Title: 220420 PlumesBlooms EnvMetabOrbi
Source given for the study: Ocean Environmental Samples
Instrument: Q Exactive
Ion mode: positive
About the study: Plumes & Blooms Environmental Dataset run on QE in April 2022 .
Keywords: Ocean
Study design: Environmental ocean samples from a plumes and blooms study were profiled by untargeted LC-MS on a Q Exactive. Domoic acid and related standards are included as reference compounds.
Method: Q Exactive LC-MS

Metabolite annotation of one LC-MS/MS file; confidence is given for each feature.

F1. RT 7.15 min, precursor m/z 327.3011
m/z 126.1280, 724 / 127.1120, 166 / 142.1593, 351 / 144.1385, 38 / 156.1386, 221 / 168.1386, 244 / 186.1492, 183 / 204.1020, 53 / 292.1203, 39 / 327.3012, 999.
Assigned ions: 168.1386 C10H18NO+, 142.1593 C9H20N+, 126.1280 C8H16N+. Likely formula C19H38N2O2 ([M+H]+, ion C19H39N2O2+). Estimated probability 0.85.

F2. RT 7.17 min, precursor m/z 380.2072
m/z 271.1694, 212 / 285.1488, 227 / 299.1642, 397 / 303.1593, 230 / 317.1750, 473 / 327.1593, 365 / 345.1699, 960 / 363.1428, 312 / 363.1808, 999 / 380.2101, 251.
Peaks explained: 363.1808 C20H27O6+, 345.1699 C20H25O5+, 317.1750 C19H25O4+. Likely formula C20H26O6 ([M+NH4]+, ion C20H30NO6+). Estimated probability 0.97.

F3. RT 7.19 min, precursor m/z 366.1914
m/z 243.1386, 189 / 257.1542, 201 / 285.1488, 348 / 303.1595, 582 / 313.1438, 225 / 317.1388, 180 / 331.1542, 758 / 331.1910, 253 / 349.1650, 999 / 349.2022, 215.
Assigned ions: 349.1650 C19H25O6+, 331.1542 C19H23O5+, 313.1438 C19H21O4+, 303.1595 C18H23O4+, 285.1488 C18H21O3+, 257.1542 C17H21O2+. Likely formula C19H24O6 ([M+NH4]+, ion C19H28NO6+). Estimated probability 0.98.

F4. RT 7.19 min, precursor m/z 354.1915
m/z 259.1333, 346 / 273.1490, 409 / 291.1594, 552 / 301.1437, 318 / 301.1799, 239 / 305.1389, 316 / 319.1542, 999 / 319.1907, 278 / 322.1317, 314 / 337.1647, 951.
Likely formula C18H24O6 ([M+NH4]+, ion C18H28NO6+). Estimated probability 0.96.

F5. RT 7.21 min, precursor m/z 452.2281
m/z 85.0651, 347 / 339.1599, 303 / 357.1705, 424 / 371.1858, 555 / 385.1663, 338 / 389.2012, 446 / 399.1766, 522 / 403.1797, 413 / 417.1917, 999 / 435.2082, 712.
Likely formula C23H30O8 ([M+NH4]+, ion C23H34NO8+). Estimated probability 0.96.

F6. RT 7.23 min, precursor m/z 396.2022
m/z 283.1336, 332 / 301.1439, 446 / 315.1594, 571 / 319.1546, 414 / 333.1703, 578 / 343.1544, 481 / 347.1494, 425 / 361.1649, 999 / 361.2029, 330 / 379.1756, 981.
Fragment formulas: 379.1756 C20H27O7+, 361.1649 C20H25O6+. Likely formula C20H26O7 ([M+NH4]+, ion C20H30NO7+). Estimated probability 0.97.

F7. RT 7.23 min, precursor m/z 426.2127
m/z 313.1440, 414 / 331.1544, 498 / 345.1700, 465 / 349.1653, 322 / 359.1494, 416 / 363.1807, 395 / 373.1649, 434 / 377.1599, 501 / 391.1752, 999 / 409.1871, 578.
Assigned ions: 409.1871 C21H29O8+, 391.1752 C21H27O7+, 377.1599 C20H25O7+, 373.1649 C21H25O6+, 345.1700 C20H25O5+, 331.1544 C19H23O5+. Likely formula C21H28O8 ([M+NH4]+, ion C21H32NO8+). Estimated probability 0.97.

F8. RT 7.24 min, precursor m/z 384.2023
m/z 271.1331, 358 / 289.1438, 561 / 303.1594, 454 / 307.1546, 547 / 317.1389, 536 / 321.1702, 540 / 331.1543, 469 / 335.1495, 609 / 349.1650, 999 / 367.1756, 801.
Assigned ions: 367.1756 C19H27O7+, 349.1650 C19H25O6+. Likely formula C19H26O7 ([M+NH4]+, ion C19H30NO7+). Estimated probability 0.98.

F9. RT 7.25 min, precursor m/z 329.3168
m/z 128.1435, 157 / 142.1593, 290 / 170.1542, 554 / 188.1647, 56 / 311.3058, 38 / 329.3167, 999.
Main product ions: 170.1542 C10H20NO+, 142.1593 C9H20N+. Likely formula C19H40N2O2 ([M+H]+, ion C19H41N2O2+). Estimated probability 0.97.

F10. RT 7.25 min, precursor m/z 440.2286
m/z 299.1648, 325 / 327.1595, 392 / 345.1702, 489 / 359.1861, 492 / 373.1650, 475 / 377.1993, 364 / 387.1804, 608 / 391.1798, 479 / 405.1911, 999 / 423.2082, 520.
Likely formula C22H30O8 ([M+NH4]+, ion C22H34NO8+). Estimated probability 0.98.

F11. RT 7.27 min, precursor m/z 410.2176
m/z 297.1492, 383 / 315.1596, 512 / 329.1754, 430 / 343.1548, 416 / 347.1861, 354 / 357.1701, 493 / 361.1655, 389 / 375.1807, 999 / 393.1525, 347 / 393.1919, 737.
Likely formula C21H28O7 ([M+NH4]+, ion C21H32NO7+). Estimated probability 0.96.

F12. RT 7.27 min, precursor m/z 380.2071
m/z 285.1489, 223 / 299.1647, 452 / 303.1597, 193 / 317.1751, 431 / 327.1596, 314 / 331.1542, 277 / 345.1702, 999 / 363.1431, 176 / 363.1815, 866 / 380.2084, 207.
Peaks explained: 363.1815 C20H27O6+, 345.1702 C20H25O5+, 331.1542 C19H23O5+, 327.1596 C20H23O4+, 317.1751 C19H25O4+, 299.1647 C19H23O3+. Likely formula C20H26O6 ([M+NH4]+, ion C20H30NO6+). Estimated probability 0.97.

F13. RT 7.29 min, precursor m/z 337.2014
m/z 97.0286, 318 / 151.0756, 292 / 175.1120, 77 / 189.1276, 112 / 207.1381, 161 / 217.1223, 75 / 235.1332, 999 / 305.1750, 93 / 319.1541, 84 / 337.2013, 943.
Fragments: 235.1332 C14H19O3+, 207.1381 C13H19O2+, 151.0756 C9H11O2+, 97.0286 C5H5O2+. The ion is C19H29O5+. Estimated probability 1.00.

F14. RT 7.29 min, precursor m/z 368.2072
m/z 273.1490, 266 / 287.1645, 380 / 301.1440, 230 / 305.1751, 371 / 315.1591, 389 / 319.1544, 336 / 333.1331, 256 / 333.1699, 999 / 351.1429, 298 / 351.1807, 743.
Fragment formulas: 351.1807 C19H27O6+, 333.1699 C19H25O5+, 319.1544 C18H23O5+, 315.1591 C19H23O4+, 305.1751 C18H25O4+, 287.1645 C18H23O3+. Likely formula C19H26O6 ([M+NH4]+, ion C19H30NO6+). Estimated probability 0.97.

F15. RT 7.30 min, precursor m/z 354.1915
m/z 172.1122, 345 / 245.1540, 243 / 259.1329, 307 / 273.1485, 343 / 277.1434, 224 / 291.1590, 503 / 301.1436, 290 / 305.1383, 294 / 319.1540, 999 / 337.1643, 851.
Main product ions: 337.1643 C18H25O6+, 319.1540 C18H23O5+. The ion is C18H28NO6+. Estimated probability 1.00.

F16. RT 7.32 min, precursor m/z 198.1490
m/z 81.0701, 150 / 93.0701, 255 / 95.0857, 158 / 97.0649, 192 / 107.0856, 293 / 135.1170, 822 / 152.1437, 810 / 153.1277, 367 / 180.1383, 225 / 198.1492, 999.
The ion is C11H20NO2+. Estimated probability 1.00.

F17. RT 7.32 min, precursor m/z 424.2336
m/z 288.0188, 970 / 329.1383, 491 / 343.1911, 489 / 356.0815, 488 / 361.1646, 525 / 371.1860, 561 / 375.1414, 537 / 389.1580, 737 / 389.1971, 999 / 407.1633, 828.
Fragments: 389.1971 C22H29O6+, 371.1860 C22H27O5+. The ion is C22H34NO7+. Estimated probability 0.99.

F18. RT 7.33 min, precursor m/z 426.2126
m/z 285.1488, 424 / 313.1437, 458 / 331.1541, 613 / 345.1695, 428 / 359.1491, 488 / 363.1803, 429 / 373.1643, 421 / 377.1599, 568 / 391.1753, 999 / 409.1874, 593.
Likely formula C21H28O8 ([M+NH4]+, ion C21H32NO8+). Estimated probability 0.97.

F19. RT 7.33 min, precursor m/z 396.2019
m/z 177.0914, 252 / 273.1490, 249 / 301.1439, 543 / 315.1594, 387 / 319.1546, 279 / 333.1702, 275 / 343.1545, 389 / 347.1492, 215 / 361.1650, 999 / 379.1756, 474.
Likely formula C20H26O7 ([M+NH4]+, ion C20H30NO7+). Estimated probability 0.97.

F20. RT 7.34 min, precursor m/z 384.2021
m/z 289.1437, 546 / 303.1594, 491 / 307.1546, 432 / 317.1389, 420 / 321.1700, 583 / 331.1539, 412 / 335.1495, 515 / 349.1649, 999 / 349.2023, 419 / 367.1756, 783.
Assigned ions: 367.1756 C19H27O7+, 349.1649 C19H25O6+, 321.1700 C18H25O5+, 289.1437 C17H21O4+. Likely formula C19H26O7 ([M+NH4]+, ion C19H30NO7+). Estimated probability 0.98.
